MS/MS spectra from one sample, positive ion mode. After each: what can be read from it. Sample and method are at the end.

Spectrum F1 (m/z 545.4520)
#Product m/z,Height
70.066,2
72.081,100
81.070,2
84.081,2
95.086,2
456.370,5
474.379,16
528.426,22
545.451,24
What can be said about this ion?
Ion formula probably C30H61N2O6+. tR 269 s.
Peaks: 72.081 = C4H10N+; 456.370 = C26H50NO5+ (loss of C4H11NO); 474.379 = C26H52NO6+ (loss of C4H9N); 528.426 = C30H58NO6+ (loss of NH3); 545.451 = C30H61N2O6+ precursor

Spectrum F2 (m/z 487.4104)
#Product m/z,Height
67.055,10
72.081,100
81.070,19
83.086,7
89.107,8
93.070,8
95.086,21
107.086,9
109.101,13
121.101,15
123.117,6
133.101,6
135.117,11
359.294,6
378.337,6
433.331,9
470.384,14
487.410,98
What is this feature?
Ion formula probably C27H55N2O5+. tR 275 s.
Peaks: 67.055 = C5H7+; 72.081 = C4H10N+; 81.070 = C6H9+; 83.086 = C6H11+; 89.107 = C4H13N2+; 93.070 = C7H9+; 95.086 = C7H11+; 107.086 = C8H11+; 109.101 = C8H13+; 359.294 = C24H39O2+ (loss of C3H16N2O3); 378.337 = C24H44NO2+ (loss of C3H11NO3); 470.384 = C27H52NO5+ (loss of NH3); 487.410 = C27H55N2O5+ precursor

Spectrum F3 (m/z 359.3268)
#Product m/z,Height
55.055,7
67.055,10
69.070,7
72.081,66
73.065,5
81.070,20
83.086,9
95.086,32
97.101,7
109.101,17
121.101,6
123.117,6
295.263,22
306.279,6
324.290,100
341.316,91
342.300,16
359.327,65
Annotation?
Likely formula C20H42N2O3 ([M+H]+, ion C20H43N2O3+). tR 264 s.
Peaks: 55.055 = C4H7+; 67.055 = C5H7+; 69.070 = C5H9+; 72.081 = C4H10N+; 73.065 = C4H9O+; 81.070 = C6H9+; 83.086 = C6H11+; 95.086 = C7H11+; 97.101 = C7H13+; 109.101 = C8H13+; 295.263 = C19H35O2+ (loss of CH8N2O); 306.279 = C20H36NO+ (loss of 2 H2O + NH3); 324.290 = C20H38NO2+ (loss of H2O + NH3); 341.316 = C20H41N2O2+ (loss of H2O); 342.300 = C20H40NO3+ (loss of NH3); 359.327 = C20H43N2O3+ precursor
Ranked candidates for C20H42N2O3 [M+H]+: 9% NCCCCNC(=O)CCCCCCCCC(O)CCCCCCO (in silico); 7% NCCCCNC(=O)CCCCCCCC(O)CCCCCCCO (in silico); 84% other

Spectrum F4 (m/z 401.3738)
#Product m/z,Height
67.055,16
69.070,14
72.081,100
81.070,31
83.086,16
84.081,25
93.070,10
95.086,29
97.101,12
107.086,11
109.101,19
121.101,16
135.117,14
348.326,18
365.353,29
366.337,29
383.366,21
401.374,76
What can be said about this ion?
Ion formula probably C23H49N2O3+. tR 283 s.
Peaks: 67.055 = C5H7+; 69.070 = C5H9+; 72.081 = C4H10N+; 81.070 = C6H9+; 83.086 = C6H11+; 84.081 = C5H10N+; 93.070 = C7H9+; 95.086 = C7H11+; 97.101 = C7H13+; 107.086 = C8H11+; 109.101 = C8H13+; 348.326 = C23H42NO+ (loss of 2 H2O + NH3); 365.353 = C23H45N2O+ (loss of 2 H2O); 366.337 = C23H44NO2+ (loss of H2O + NH3); 401.374 = C23H49N2O3+ precursor

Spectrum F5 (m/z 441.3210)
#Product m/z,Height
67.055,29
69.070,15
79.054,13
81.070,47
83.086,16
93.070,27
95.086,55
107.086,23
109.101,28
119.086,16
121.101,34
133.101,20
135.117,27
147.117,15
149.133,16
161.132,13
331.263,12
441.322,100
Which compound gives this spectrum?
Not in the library, but it fragments like MG 18:3 offset by +88.0524 = +C4H8O2. So [M+H]+ of C25H44O6. tR 272 s.
Peaks: 67.055 = C5H7+; 69.070 = C5H9+; 79.054 = C6H7+; 81.070 = C6H9+; 83.086 = C6H11+; 93.070 = C7H9+; 95.086 = C7H11+; 107.086 = C8H11+; 109.101 = C8H13+; 119.086 = C9H11+; 147.117 = C11H15+; 149.133 = C11H17+; 161.132 = C12H17+; 331.263 = C22H35O2+ (loss of C3H10O4); 441.322 = C25H45O6+ precursor

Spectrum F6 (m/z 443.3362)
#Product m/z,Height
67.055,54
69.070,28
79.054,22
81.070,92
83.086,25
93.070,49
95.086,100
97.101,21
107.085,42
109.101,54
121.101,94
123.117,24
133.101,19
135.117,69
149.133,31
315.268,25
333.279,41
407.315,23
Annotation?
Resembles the [M+H]+ spectrum of MG 18:2 (m/z 355.2843); the precursor differs by +C4H8O2. Likely C25H46O6, observed as [M+H]+. The formula is firmer than the structure. tR 272 s.
Peaks: 79.054 = C6H7+; 81.070 = C6H9+; 83.086 = C6H11+; 93.070 = C7H9+; 95.086 = C7H11+; 97.101 = C7H13+; 107.085 = C8H11+; 109.101 = C8H13+; 149.133 = C11H17+; 333.279 = C22H37O2+ (loss of C3H10O4)

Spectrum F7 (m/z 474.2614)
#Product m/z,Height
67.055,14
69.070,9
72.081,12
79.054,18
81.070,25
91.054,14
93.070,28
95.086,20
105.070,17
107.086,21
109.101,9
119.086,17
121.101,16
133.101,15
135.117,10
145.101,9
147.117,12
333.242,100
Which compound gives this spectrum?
Level 3: LPE 18:4 | C23H40NO7P | [M+H]+. tR 279 s.
Peaks: 67.055 = C5H7+; 69.070 = C5H9+; 72.081 = C4H10N+; 79.054 = C6H7+; 81.070 = C6H9+; 91.054 = C7H7+; 93.070 = C7H9+; 95.086 = C7H11+; 105.070 = C8H9+; 107.086 = C8H11+; 109.101 = C8H13+; 119.086 = C9H11+; 145.101 = C11H13+; 147.117 = C11H15+; 333.242 = C21H33O3+ (loss of C2H8NO4P)

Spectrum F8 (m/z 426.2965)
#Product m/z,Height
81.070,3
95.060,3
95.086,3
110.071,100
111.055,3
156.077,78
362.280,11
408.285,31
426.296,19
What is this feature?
Likely formula C22H39N3O5 ([M+H]+, ion C22H40N3O5+). tR 260 s.
Peaks: 110.071 = C5H8N3+; 156.077 = C6H10N3O2+; 362.280 = C21H36N3O2+ (loss of CH2O2 + H2O); 408.285 = C22H38N3O4+ (loss of H2O); 426.296 = C22H40N3O5+ precursor
Ranked candidates for C22H39N3O5 [M+H]+: 11% O=C(CCCCCCCCC(O)CCCCCCO)NC(Cc1cnc[nH]1)C(=O)O (in silico); 6% O=C(CC(O)CCCCCCCCCCCCCO)NC(Cc1c[nH]cn1)C(=O)O (in silico); 83% other

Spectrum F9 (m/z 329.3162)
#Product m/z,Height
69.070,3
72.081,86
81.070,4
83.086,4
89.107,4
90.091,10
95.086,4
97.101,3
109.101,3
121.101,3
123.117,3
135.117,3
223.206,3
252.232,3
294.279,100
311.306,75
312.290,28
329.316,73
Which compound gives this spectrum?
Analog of 3-hydroxylauroyl putrescine (CCCCCCCCCC(O)CC(=O)NCCCCN); mass difference +42.0470, +C3H6. Likely C19H40N2O2, observed as [M+H]+. Probably C3H6 more (longer chain); the site is not known. The scaffold is a hypothesis. tR 262 s.
Peaks: 69.070 = C5H9+; 72.081 = C4H10N+; 81.070 = C6H9+; 83.086 = C6H11+; 89.107 = C4H13N2+; 95.086 = C7H11+; 97.101 = C7H13+; 252.232 = C16H30NO+ (loss of C3H11NO); 294.279 = C19H36NO+ (loss of H2O + NH3); 311.306 = C19H39N2O+ (loss of H2O); 312.290 = C19H38NO2+ (loss of NH3); 329.316 = C19H41N2O2+ precursor

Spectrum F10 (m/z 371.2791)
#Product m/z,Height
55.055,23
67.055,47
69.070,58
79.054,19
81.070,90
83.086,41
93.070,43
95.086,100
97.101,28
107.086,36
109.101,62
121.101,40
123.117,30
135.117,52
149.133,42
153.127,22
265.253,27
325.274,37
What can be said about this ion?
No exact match. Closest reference: MG 18:1 ([M+H]+ 357.2999), shifted by +13.9793 (+O -H2). So [M+H]+ of C21H38O5. Suggests CH2 oxidized to a carbonyl. The formula is firmer than the structure. tR 263 s.
Peaks: 55.055 = C4H7+; 67.055 = C5H7+; 69.070 = C5H9+; 79.054 = C6H7+; 81.070 = C6H9+; 83.086 = C6H11+; 93.070 = C7H9+; 95.086 = C7H11+; 97.101 = C7H13+; 107.086 = C8H11+; 109.101 = C8H13+; 149.133 = C11H17+; 153.127 = C10H17O+; 265.253 = C18H33O+ (loss of C3H6O4)

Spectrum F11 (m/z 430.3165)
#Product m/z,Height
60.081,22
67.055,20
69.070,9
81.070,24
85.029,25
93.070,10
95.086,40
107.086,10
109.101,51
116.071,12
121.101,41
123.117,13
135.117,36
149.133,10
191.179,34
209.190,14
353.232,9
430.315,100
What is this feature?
acylcarnitine; CAR 16:1;O2; C23H43NO6; [M+H]+. tR 258 s.
Peaks: 60.081 = C3H10N+; 67.055 = C5H7+; 69.070 = C5H9+; 81.070 = C6H9+; 85.029 = C4H5O2+; 93.070 = C7H9+; 95.086 = C7H11+; 107.086 = C8H11+; 109.101 = C8H13+; 116.071 = C5H10NO2+; 149.133 = C11H17+; 191.179 = C14H23+; 209.190 = C14H25O+; 353.232 = C20H33O5+ (loss of C3H11NO); 430.315 = C23H44NO6+ precursor

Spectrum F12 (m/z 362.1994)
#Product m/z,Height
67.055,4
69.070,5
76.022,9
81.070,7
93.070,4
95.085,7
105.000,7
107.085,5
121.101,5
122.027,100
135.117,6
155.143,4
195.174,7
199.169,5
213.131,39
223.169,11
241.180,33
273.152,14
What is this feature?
Likely formula C17H31NO5S ([M+H]+, ion C17H32NO5S+). Likely class: Carboxylic acids and derivatives. tR 284 s.
Peaks: 67.055 = C5H7+; 69.070 = C5H9+; 76.022 = C2H6NS+; 81.070 = C6H9+; 93.070 = C7H9+; 95.085 = C7H11+; 105.000 = C3H5O2S+; 107.085 = C8H11+; 122.027 = C3H8NO2S+; 155.143 = C10H19O+; 195.174 = C13H23O+ (loss of C4H9NO4S); 199.169 = C12H23O2+ (loss of C5H9NO3S); 213.131 = C12H21OS+ (loss of C5H11NO4); 223.169 = C14H23O2+ (loss of C3H9NO3S); 241.180 = C14H25O3+ (loss of C3H7NO2S); 273.152 = C14H25O3S+ (loss of C3H7NO2)

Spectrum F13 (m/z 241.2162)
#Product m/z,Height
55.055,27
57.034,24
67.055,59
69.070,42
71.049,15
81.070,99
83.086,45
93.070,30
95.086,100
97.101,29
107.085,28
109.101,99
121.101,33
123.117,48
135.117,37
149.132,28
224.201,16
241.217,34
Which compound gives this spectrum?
The ion is C15H29O2+. tR 261 s.
Peaks: 55.055 = C4H7+ (loss of C11H22O2); 57.034 = C3H5O+ (loss of C12H24O); 67.055 = C5H7+ (loss of C10H22O2); 69.070 = C5H9+ (loss of C10H20O2); 71.049 = C4H7O+ (loss of C11H22O); 81.070 = C6H9+ (loss of C9H20O2); 83.086 = C6H11+ (loss of C9H18O2); 93.070 = C7H9+ (loss of C8H20O2); 95.086 = C7H11+ (loss of C8H18O2); 97.101 = C7H13+ (loss of C8H16O2); 107.085 = C8H11+ (loss of C7H18O2); 109.101 = C8H13+ (loss of C7H16O2); 241.217 = C15H29O2+ precursor

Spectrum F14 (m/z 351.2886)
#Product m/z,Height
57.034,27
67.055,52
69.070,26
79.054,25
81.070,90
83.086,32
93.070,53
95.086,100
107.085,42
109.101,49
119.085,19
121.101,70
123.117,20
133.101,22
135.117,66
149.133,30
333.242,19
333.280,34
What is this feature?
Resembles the [M+H-H2O]+ spectrum of FA 18:1;O2 (m/z 297.2424); the precursor differs by +C4H6. Ion formula C22H39O3+. Treat the relationship as a lead only. tR 278 s.
Peaks: 57.034 = C3H5O+; 67.055 = C5H7+; 69.070 = C5H9+; 79.054 = C6H7+; 81.070 = C6H9+; 83.086 = C6H11+; 93.070 = C7H9+; 95.086 = C7H11+; 107.085 = C8H11+; 109.101 = C8H13+; 119.085 = C9H11+; 149.133 = C11H17+; 333.280 = C22H37O2+ (loss of H2O)

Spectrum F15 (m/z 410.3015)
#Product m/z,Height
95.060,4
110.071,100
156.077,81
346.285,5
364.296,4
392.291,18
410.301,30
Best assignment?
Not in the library, but it fragments like C14:0 N-Acyl Histidine (CCCCCCCCCCCCCC(=O)NC(Cc1c[nH]cn1)C(=O)O) offset by +44.0262 = +C2H4O. Likely C22H39N3O4, observed as [M+H]+. tR 270 s.
Peaks: 95.060 = C5H7N2+; 110.071 = C5H8N3+; 156.077 = C6H10N3O2+; 364.296 = C21H38N3O2+ (loss of CH2O2); 392.291 = C22H38N3O3+ (loss of H2O); 410.301 = C22H40N3O4+ precursor

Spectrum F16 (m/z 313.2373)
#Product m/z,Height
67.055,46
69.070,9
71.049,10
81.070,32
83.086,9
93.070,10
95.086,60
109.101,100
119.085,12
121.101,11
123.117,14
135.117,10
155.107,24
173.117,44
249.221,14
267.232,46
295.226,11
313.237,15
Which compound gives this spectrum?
Level 3: related to FA 18:2;O, with +O (+15.9949 Da). Likely C18H32O4, observed as [M+H]+. Treat the relationship as a lead only. tR 280 s.
Peaks: 67.055 = C5H7+; 69.070 = C5H9+; 71.049 = C4H7O+; 81.070 = C6H9+; 83.086 = C6H11+; 93.070 = C7H9+; 95.086 = C7H11+; 109.101 = C8H13+; 119.085 = C9H11+ (loss of C9H22O4); 155.107 = C9H15O2+ (loss of C9H18O2); 295.226 = C18H31O3+ (loss of H2O); 313.237 = C18H33O4+ precursor

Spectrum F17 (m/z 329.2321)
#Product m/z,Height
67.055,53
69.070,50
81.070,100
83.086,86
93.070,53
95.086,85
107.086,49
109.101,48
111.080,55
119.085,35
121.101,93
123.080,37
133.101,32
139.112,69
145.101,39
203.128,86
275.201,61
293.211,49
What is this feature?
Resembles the [M+H]+ spectrum of FA 18:2;O (m/z 297.2424); the precursor differs by +O2. So [M+H]+ of C18H32O5. The scaffold is a hypothesis. tR 285 s.
Peaks: 67.055 = C5H7+; 69.070 = C5H9+; 81.070 = C6H9+; 83.086 = C6H11+; 93.070 = C7H9+; 95.086 = C7H11+; 107.086 = C8H11+; 109.101 = C8H13+; 111.080 = C7H11O+; 119.085 = C9H11+; 139.112 = C9H15O+ (loss of C9H18O4); 145.101 = C11H13+ (loss of C7H20O5); 275.201 = C18H27O2+ (loss of 3 H2O); 293.211 = C18H29O3+ (loss of 2 H2O)

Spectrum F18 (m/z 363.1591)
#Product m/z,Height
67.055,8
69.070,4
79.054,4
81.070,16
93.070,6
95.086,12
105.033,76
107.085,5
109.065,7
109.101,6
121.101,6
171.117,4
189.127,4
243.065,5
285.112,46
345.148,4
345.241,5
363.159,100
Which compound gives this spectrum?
The ion is C23H23O4+. tR 272 s.
Peaks: 67.055 = C5H7+; 69.070 = C5H9+; 79.054 = C6H7+; 81.070 = C6H9+; 93.070 = C7H9+; 95.086 = C7H11+; 105.033 = C7H5O+; 107.085 = C8H11+; 109.065 = C7H9O+; 109.101 = C8H13+; 171.117 = C13H15+ (loss of C10H8O4); 189.127 = C13H17O+ (loss of C10H6O3); 243.065 = C14H11O4+ (loss of C9H12); 285.112 = C17H17O4+ (loss of C6H6); 345.148 = C23H21O3+ (loss of H2O); 363.159 = C23H23O4+ precursor

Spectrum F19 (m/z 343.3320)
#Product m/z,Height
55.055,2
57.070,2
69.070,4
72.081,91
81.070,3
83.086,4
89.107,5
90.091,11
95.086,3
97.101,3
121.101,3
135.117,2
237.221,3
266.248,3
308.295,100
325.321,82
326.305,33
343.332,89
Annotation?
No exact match. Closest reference: 3-hydroxylauroyl putrescine, CCCCCCCCCC(O)CC(=O)NCCCCN ([M+H]+ 287.2693), shifted by +56.0626 (+C4H8). Formula C20H42N2O2, [M+H]+. Most simply C4H8 more (longer chain), position undetermined. Treat the relationship as a lead only. tR 278 s.
Peaks: 55.055 = C4H7+; 57.070 = C4H9+; 69.070 = C5H9+; 72.081 = C4H10N+; 81.070 = C6H9+; 83.086 = C6H11+; 89.107 = C4H13N2+; 95.086 = C7H11+; 97.101 = C7H13+; 266.248 = C17H32NO+ (loss of C3H11NO); 308.295 = C20H38NO+ (loss of H2O + NH3); 325.321 = C20H41N2O+ (loss of H2O); 326.305 = C20H40NO2+ (loss of NH3); 343.332 = C20H43N2O2+ precursor

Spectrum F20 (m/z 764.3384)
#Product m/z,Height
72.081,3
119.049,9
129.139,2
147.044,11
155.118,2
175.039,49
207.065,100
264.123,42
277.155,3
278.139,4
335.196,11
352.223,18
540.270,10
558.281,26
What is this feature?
Likely formula C40H49N3O12 ([M+H]+, ion C40H50N3O12+). tR 263 s.
Peaks: 119.049 = C8H7O+; 147.044 = C9H7O2+; 175.039 = C10H7O3+; 207.065 = C11H11O4+; 264.123 = C14H18NO4+; 335.196 = C18H27N2O4+; 352.223 = C18H30N3O4+; 540.270 = C29H38N3O7+; 558.281 = C29H40N3O8+
Ranked candidates for C40H49N3O12 [M+H]+: 19% COc1cc(C=CC(=O)NCCCCN(CCCNC(=O)C=Cc2cc(OC)c(O)c(OC)c2)C(=O)C=Cc2cc(OC)c(O)c(OC)c2)cc(OC)c1O (in silico); 81% other

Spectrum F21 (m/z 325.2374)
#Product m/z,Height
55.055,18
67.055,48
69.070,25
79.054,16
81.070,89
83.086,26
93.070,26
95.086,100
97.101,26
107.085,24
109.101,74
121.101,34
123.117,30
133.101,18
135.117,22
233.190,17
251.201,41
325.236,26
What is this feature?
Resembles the [M+H-H2O]+ spectrum of FA 18:1;O2 (m/z 297.2424); the precursor differs by +CO. Ion formula C19H33O4+. The link is tentative. tR 271 s.
Peaks: 55.055 = C4H7+; 67.055 = C5H7+; 69.070 = C5H9+; 79.054 = C6H7+; 81.070 = C6H9+; 83.086 = C6H11+; 93.070 = C7H9+; 95.086 = C7H11+; 97.101 = C7H13+; 107.085 = C8H11+; 109.101 = C8H13+; 325.236 = C19H33O4+ precursor

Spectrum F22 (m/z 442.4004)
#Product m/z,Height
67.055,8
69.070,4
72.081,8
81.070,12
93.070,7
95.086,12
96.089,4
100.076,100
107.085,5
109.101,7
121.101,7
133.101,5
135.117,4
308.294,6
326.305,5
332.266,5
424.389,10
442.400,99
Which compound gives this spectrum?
Ion formula probably C25H52N3O3+. tR 282 s.
Peaks: 67.055 = C5H7+; 69.070 = C5H9+; 72.081 = C4H10N+; 81.070 = C6H9+; 93.070 = C7H9+; 95.086 = C7H11+; 100.076 = C5H10NO+; 107.085 = C8H11+; 109.101 = C8H13+; 308.294 = C20H38NO+ (loss of C5H14N2O2); 326.305 = C20H40NO2+ (loss of C5H12N2O); 424.389 = C25H50N3O2+ (loss of H2O); 442.400 = C25H52N3O3+ precursor

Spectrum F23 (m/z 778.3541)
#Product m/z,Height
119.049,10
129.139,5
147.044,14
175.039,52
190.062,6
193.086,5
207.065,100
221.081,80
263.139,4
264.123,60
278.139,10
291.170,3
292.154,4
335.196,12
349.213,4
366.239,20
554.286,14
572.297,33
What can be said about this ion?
No annotation. tR 272 s.

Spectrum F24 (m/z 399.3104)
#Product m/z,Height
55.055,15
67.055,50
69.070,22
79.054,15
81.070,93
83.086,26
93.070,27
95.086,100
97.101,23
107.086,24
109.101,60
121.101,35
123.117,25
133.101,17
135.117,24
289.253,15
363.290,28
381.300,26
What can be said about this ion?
The ion is C23H43O5+. This ion alone may not settle the call. tR 263 s.
Peaks: 55.055 = C4H7+; 67.055 = C5H7+; 69.070 = C5H9+; 79.054 = C6H7+; 81.070 = C6H9+; 83.086 = C6H11+; 93.070 = C7H9+; 95.086 = C7H11+; 97.101 = C7H13+; 107.086 = C8H11+; 109.101 = C8H13+; 289.253 = C20H33O+ (loss of C3H10O4); 363.290 = C23H39O3+ (loss of 2 H2O); 381.300 = C23H41O4+ (loss of H2O)

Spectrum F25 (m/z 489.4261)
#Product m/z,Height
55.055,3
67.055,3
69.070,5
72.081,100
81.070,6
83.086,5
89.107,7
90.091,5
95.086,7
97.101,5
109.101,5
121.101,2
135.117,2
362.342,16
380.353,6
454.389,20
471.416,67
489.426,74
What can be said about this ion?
Likely formula C27H56N2O5 ([M+H]+, ion C27H57N2O5+). tR 270 s.
Peaks: 69.070 = C5H9+; 72.081 = C4H10N+; 81.070 = C6H9+; 83.086 = C6H11+; 89.107 = C4H13N2+; 90.091 = C4H12NO+; 95.086 = C7H11+; 97.101 = C7H13+; 109.101 = C8H13+; 362.342 = C24H44NO+ (loss of C3H13NO4); 380.353 = C24H46NO2+ (loss of C3H11NO3); 454.389 = C27H52NO4+ (loss of H2O + NH3); 471.416 = C27H55N2O4+ (loss of H2O); 489.426 = C27H57N2O5+ precursor
Ranked candidates for C27H56N2O5 [M+H]+: 11% NCCCCNC(=O)CCCCCCCCCCCCCCCCCC(O)COCC(O)CO (in silico); 3% NCCCCNC(=O)CC(O)CCCCCCCCCCCCCCCCCOCC(O)CO (in silico); 86% other

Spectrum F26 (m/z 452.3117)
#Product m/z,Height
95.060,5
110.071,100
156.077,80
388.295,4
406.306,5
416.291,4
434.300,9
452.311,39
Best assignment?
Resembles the [M+H]+ spectrum of FA 14:1 amide of histidine (m/z 364.2595); the precursor differs by +C4H8O2. Likely C24H41N3O5, observed as [M+H]+. tR 256 s.
Peaks: 95.060 = C5H7N2+; 110.071 = C5H8N3+; 156.077 = C6H10N3O2+; 406.306 = C23H40N3O3+ (loss of CH2O2); 434.300 = C24H40N3O4+ (loss of H2O); 452.311 = C24H42N3O5+ precursor

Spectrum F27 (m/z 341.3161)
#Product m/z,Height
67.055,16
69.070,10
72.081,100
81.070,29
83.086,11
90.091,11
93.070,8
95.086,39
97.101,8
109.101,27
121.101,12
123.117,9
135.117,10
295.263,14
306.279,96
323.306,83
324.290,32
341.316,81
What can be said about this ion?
The ion is C20H41N2O2+. tR 267 s.
Peaks: 67.055 = C5H7+; 69.070 = C5H9+; 72.081 = C4H10N+; 81.070 = C6H9+; 83.086 = C6H11+; 90.091 = C4H12NO+; 93.070 = C7H9+; 95.086 = C7H11+; 97.101 = C7H13+; 109.101 = C8H13+; 295.263 = C19H35O2+ (loss of CH6N2); 306.279 = C20H36NO+ (loss of H2O + NH3); 323.306 = C20H39N2O+ (loss of H2O); 324.290 = C20H38NO2+ (loss of NH3); 341.316 = C20H41N2O2+ precursor

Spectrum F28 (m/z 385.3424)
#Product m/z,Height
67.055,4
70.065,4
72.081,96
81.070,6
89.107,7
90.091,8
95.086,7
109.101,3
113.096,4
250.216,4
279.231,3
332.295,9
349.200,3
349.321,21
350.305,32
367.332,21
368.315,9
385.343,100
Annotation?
Likely formula C22H44N2O3 ([M+H]+, ion C22H45N2O3+). tR 260 s.
Peaks: 67.055 = C5H7+; 70.065 = C4H8N+; 72.081 = C4H10N+; 81.070 = C6H9+; 89.107 = C4H13N2+; 90.091 = C4H12NO+; 95.086 = C7H11+; 113.096 = C7H13O+; 332.295 = C22H38NO+ (loss of 2 H2O + NH3); 349.321 = C22H41N2O+ (loss of 2 H2O); 350.305 = C22H40NO2+ (loss of H2O + NH3); 367.332 = C22H43N2O2+ (loss of H2O); 368.315 = C22H42NO3+ (loss of NH3); 385.343 = C22H45N2O3+ precursor

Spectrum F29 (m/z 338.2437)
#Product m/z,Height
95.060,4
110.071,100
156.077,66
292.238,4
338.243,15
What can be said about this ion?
Level 2: C18H31N3O3 | [M+H]+ | C(CCCC)CCCCCCC(=O)NC(Cc1c[nH]cn1)C(=O)O Could also be His-C12:0. tR 284 s.
Peaks: 95.060 = C5H7N2+; 110.071 = C5H8N3+; 156.077 = C6H10N3O2+ (loss of C12H22O); 292.238 = C17H30N3O+ (loss of CH2O2); 338.243 = C18H32N3O3+ precursor

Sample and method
Source given for the study: environmental samples
MS platform: Q Exactive
Preparation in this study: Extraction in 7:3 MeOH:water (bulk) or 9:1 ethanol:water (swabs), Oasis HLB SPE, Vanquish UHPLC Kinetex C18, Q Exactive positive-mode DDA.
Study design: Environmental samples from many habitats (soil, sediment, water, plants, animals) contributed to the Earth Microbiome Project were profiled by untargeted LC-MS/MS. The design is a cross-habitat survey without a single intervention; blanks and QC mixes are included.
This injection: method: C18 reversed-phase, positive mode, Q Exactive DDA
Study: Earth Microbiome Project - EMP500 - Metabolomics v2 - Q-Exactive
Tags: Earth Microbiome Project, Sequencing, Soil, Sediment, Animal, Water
